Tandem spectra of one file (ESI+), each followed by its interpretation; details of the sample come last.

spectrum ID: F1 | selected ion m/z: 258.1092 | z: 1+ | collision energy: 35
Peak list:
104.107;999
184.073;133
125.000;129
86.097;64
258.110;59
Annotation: Putatively Glycero-3-phosphocholine (C8H20NO6P, [M+H]+): C[N+](C)(C)CCOP(=O)([O-])OCC(O)CO. It comes off at 6.9 min.

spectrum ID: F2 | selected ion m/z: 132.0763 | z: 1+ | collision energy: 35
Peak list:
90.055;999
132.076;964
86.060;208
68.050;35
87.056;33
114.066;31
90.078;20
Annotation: Putatively Creatine (C4H9N3O2, [M+H]+): CN(CC(=O)O)C(=N)N. It comes off at 7.1 min.

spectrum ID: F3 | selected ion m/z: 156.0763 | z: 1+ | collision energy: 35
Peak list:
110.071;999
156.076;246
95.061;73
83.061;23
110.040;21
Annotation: C6H9N3O2, seen as [M+H]+; assigned to histidine, NC(Cc1c[nH]cn1)C(=O)O. It comes off at 6.9 min.
Possible structures for C6H9N3O2 [M+H]+ (probability): histidine, NC(Cc1c[nH]cn1)C(=O)O: 90%; something else: 10%

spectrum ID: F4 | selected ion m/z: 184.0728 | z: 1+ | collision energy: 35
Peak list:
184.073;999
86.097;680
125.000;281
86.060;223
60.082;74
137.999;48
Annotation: Ion formula C5H15NO4P+; adduct and structure open. It comes off at 6.8 min.

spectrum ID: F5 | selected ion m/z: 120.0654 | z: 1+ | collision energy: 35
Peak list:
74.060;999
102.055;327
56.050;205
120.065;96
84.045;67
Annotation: Ion formula C4H10NO3+; adduct and structure open. It comes off at 7.0 min.

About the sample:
Source: Mus musculus
Instrument: Thermo Q Exactive Orbitrap
Preparation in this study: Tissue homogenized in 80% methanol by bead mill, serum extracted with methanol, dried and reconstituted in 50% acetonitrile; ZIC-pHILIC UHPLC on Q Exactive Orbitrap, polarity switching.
Sample metadata: treatment: 13C-glucose infusion of dam for 3 hours; time: embryonic day 12; health: normal pregnancy (euglycemic); genotype: wild type dam; material: fetal brain
Data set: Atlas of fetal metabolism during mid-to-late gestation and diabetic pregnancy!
